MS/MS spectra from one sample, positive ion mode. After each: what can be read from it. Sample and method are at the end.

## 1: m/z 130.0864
mid (5-25%) | 55.0548 [C4H7+ (C2H5NO2 lost)], 57.0340 [C3H5O+ (C3H7NO lost)], 67.0547 [C5H7+ (CH5NO2 lost)], 71.0494 [C4H7O+ (C2H5NO lost)], 85.0649 [C5H9O+ (CH3NO lost)], 86.0602 [C4H8NO+ (C2H4O lost)], 102.0913 [C5H12NO+ (CO lost)], 111.0441, 113.0598 [C6H9O2+ (NH3 lost)], 113.9638, 125.9611
high (25-60%) | 83.0493 [C5H7O+ (CH5NO lost)], 87.0042, 88.0759 [C4H10NO+ (C2H2O lost)], 88.9527, 89.9399, 97.0077, 107.9505, 112.0758 [C6H10NO+ (H2O lost)]
top (60-100%) | 84.0445 [C4H6NO+ (C2H6O lost)], 84.0810 [C5H10N+ (CH2O2 lost)], 130.0864 [precursor]
Interpretation: The ion is C6H12NO2+. tR 1.1 min.
Possible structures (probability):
- Afegostat, OCC1CNCC(O)C1O as [M+H-H2O]+: 0.26
- Nipecotic acid, O=C(O)C1CCCNC1 as [M+H]+: 0.19
- 2-aminocyclopentanecarboxylic acid, NC1CCCC1C(=O)O as [M+H]+: 0.05
- something else: 0.50

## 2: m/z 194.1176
low (0-5%) | 83.0491 [C5H7O+], 85.0286 [C4H5O2+], 125.9642, 134.0600 [C8H8NO+ (C3H8O lost)], 136.0759 [C8H10NO+ (C3H6O lost)], 138.0664, 141.9706, 152.0709 [C8H10NO2+ (C3H6 lost)], 166.0864 [C9H12NO2+ (C2H4 lost)]
mid (5-25%) | 58.0656 [C3H8N+], 80.0498 [C5H6N+], 89.0599, 93.0700 [C7H9+], 98.0602 [C5H8NO+ (C6H8O lost)], 136.0475, 148.0758 [C9H10NO+ (C2H6O lost)], 149.0599 [C9H9O2+ (C2H7N lost)], 150.0916 [C9H12NO+ (C2H4O lost)], 172.9773, 176.0705
high (25-60%) | 135.0441 [C8H7O2+ (C3H9N lost)]
top (60-100%) | 194.1177 [precursor]
Interpretation: The ion is C11H16NO2+. tR 1.3 min.
Possible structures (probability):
- (3-carboxyphenyl)methyl-trimethylazanium, C[N+](C)(C)Cc1cccc(C(=O)O)c1 as [M]+: 0.21
- (4-carboxyphenyl)methyl-trimethylazanium, C[N+](C)(C)Cc1ccc(C(=O)O)cc1 as [M]+: 0.15
- 1,3-Benzodioxolylbutanamine, CCC(N)Cc1ccc2c(c1)OCO2 as [M+H]+: 0.08
- C[N+](C)(C)Cc1ccc2c(c1)OCO2 as [M]+ (in silico): 0.03
- something else: 0.53

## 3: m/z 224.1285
mid (5-25%) | 58.0656 [C3H8N+], 60.0812 [C3H10N+], 79.0544 [C6H7+], 81.0338 [C5H5O+], 95.0491 [C6H7O+], 97.0285 [C5H5O2+], 111.0440 [C6H7O2+], 125.0597 [C7H9O2+ (C5H9NO lost)], 127.0391 [C6H7O3+ (C6H11N lost)], 137.9640, 149.0236, 150.0266, 155.9747, 156.9828, 174.9935, 177.9565, 200.9721, 206.0812
high (25-60%) | 93.0700 [C7H9+], 121.0649 [C8H9O+], 165.0547 [C9H9O3+ (C3H9N lost)]
top (60-100%) | 224.1282 [precursor]
Interpretation: The ion is C12H18NO3+. tR 0.9 min.

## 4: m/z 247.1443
low (0-5%) | 118.0652 [C8H8N+ (*c1c[nH]c2ccccc12)], 147.0634, 247.1442 [precursor]
mid (5-25%) | 144.0809 [C10H10N+], 189.0740
high (25-60%) | 60.0813 [C3H10N+ protonated trimethylamine], 146.0601 [C9H8NO+]
top (60-100%) | 188.0707 [C11H10NO2+ (C3H9N lost)]
Interpretation: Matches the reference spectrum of Hypaphorine. Formula C14H18N2O2, ion [M+H]+, structure c12ccccc1c(CC(C(=O)[O-])[N+](C)(C)C)c[nH]2. tR 1.2 min.

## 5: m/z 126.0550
low (0-5%) | 102.9703, 107.0605, 109.0478
mid (5-25%) | 80.0497 [C5H6N+ (CH2O2 lost)], 81.0337 [C5H5O+ (CH3NO lost)], 109.0284 [C6H5O2+ (NH3 lost)]
high (25-60%) | 84.9598
top (60-100%) | 108.0444 [C6H6NO+ (H2O lost)], 126.0550 [precursor]
Interpretation: Likely formula C6H7NO2 ([M+H]+, ion C6H8NO2+). tR 1.3 min.
Possible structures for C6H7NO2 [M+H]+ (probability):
- 4-aminobenzene-1,3-diol, Nc1ccc(O)cc1O: 0.11
- 4-Aminocatechol, Nc1ccc(O)c(O)c1: 0.11
- 3-aminobenzene-1,2-diol, Nc1cccc(O)c1O: 0.07
- 2-aminobenzene-1,3-diol, Nc1c(O)cccc1O: 0.05
- aminohydroquinone, Nc1cc(O)ccc1O: 0.04
- something else: 0.62

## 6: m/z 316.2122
low (0-5%) | 115.0390 [C5H7O3+], 128.1070
mid (5-25%) | 62.0605 [C2H8NO+], 81.0701 [C6H9+], 103.0947, 123.1169 [C9H15+]
high (25-60%) | 316.2120 [precursor]
top (60-100%) | 102.0914 [C5H12NO+]
Interpretation: Likely formula C16H29NO5 ([M+H]+, ion C16H30NO5+). tR 1.3 min.
Possible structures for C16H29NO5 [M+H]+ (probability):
- COC(=O)CCC(=O)OCCN1C(C)(C)CC(O)CC1(C)C: 0.11
- CC1(C)CC(OC(=O)CCCC(=O)O)CC(C)(C)N1CCO (in silico): 0.03
- COC(=O)CCC(=O)OC1CC(C)(C)N(CCO)C(C)(C)C1 (in silico): 0.03
- something else: 0.83

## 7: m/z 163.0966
low (0-5%) | 83.0494 [C5H7O+ (C2H8O3 lost)], 127.0391, 129.0546 [C6H9O3+ (CH6O lost)], 136.0757, 144.0656
mid (5-25%) | 61.0289 [C2H5O2+], 69.0339 [C4H5O+ (C3H10O3 lost)], 72.0528, 73.0287 [C3H5O2+ (C4H10O2 lost)], 74.0603, 75.0443 [C3H7O2+ (C4H8O2 lost)], 85.0286 [C4H5O2+ (C3H10O2 lost)], 89.0598 [C4H9O2+ (C3H6O2 lost)], 91.0390 [C3H7O3+ (C4H8O lost)], 97.0285 [C5H5O2+ (C2H10O2 lost)], 99.0441 [C5H7O2+ (C2H8O2 lost)], 116.0706, 134.0811
high (25-60%) | 57.0340 [C3H5O+], 117.0548 [C5H9O3+ (C2H6O lost)], 145.0860 [C7H13O3+ (H2O lost)]
top (60-100%) | 71.0495 [C4H7O+ (C3H8O3 lost)]
Interpretation: Likely formula C7H14O4 ([M+H]+, ion C7H15O4+). tR 1.2 min.
Possible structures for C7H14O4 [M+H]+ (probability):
- 1-butyrylglycerol, CCCC(=O)OCC(O)CO: 0.35
- something else: 0.65

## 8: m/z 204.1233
mid (5-25%) | 80.0497, 81.0702 [C6H9+], 95.0494 [C6H7O+], 108.0444, 109.1013 [C8H13+ (CH5NO4 lost)], 111.0442 [C6H7O2+ (C3H11NO2 lost)], 123.1174, 128.9507, 138.0551, 141.0912 [C8H13O2+ (CH5NO2 lost)], 170.0899, 173.1173, 176.0707, 187.0865, 187.0965 [C9H15O4+ (NH3 lost)], 188.0705
high (25-60%) | 81.0337 [C5H5O+], 85.0286 [C4H5O2+], 123.0804 [C8H11O+ (CH7NO3 lost)], 126.0550
top (60-100%) | 109.0649 [C7H9O+ (C2H9NO3 lost)], 169.0859 [C9H13O3+ (H2O + NH3 lost)]
Interpretation: The ion is C9H18NO4+. tR 1.2 min.

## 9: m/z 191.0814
mid (5-25%) | 67.0546 [C5H7+], 73.0288 [C3H5O2+], 81.0337 [C5H5O+], 84.0445 [C4H6NO+], 84.9599, 94.0651 [C6H8N+ (C4H3NO2 lost)], 96.0445 [C5H6NO+ (C5H5NO lost)], 108.0443 [C6H6NO+ (C4H5NO lost)], 109.1013, 118.0862, 122.0601 [C7H8NO+ (C3H3NO lost)], 133.0647 [C9H9O+ (CH2N2O lost)], 137.0597 [C8H9O2+ (C2H2N2 lost)], 148.0756 [C9H10NO+ (HNCO lost)], 150.0548 [C8H8NO2+ (C2H3N lost)], 173.0710 [C10H9N2O+ (H2O lost)], 174.0551 [C10H8NO2+ (NH3 lost)]
high (25-60%) | 128.1070, 146.0600 [C9H8NO+ (CH3NO lost)], 163.0582
top (60-100%) | 162.0551 [C9H8NO2+ (CH3N lost)], 191.0815 [precursor]
Interpretation: The ion is C10H11N2O2+. tR 1.2 min.

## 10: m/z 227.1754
low (0-5%) | 67.0546 [C5H7+], 79.0545, 91.8916, 149.1330, 179.0817, 211.0969
mid (5-25%) | 55.0548 [C4H7+], 81.0338 [C5H5O+], 81.0701 [C6H9+], 90.9767, 100.1121 [C6H14N+], 109.1013 [C8H13+], 121.1012 [C9H13+], 123.0803 [C8H11O+], 209.1648 [C12H21N2O+ (H2O lost)], 227.1755 [precursor]
top (60-100%) | 114.0914 [C6H12NO+]
Interpretation: The ion is C12H23N2O2+. tR 0.9 min.

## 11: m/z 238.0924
low (0-5%) | 84.9598
mid (5-25%) | 57.0704 [C4H9+], 59.0497 [C3H7O+], 74.9819, 81.0338 [C5H5O+], 89.0599 [C4H9O2+], 123.0806, 128.0307, 146.0970, 161.0447 [C6H9O5+ (C2H7NO2 lost)], 163.0756, 176.0717, 189.0396 [C7H9O6+ (CH7NO lost)], 192.1020, 221.0659 [C8H13O7+ (NH3 lost)], 221.1178
high (25-60%) | 55.0184 [C3H3O+], 105.0547 [C4H9O3+], 220.0972
top (60-100%) | 73.0287 [C3H5O2+], 87.0442 [C4H7O2+]
Interpretation: Likely formula C8H12O7 ([M+NH4]+, ion C8H16NO7+). tR 1.2 min.

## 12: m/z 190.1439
high (25-60%) | 59.0497 [C3H7O+], 67.0546 [C5H7+], 69.0338 [C4H5O+], 73.0287 [C3H5O2+], 81.0337 [C5H5O+], 88.0759, 94.0653, 97.0285 [C5H5O2+ (C4H15NO lost)], 98.0602, 105.9629, 126.0551, 129.0914 [C7H13O2+ (C2H7NO lost)], 134.0812, 162.0764, 162.0915, 173.0809
top (60-100%) | 96.0445, 108.0444, 109.1013 [C8H13+ (CH7NO3 lost)], 146.0602, 155.1070 [C9H15O2+ (H2O + NH3 lost)], 173.1173 [C9H17O3+ (NH3 lost)]
Interpretation: The ion is C9H20NO3+. tR 1.3 min.

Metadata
Source: Homo sapiens
MS platform: Q Exactive
This injection: material: human milk
Keywords: Human milk, Breastmilk
Repository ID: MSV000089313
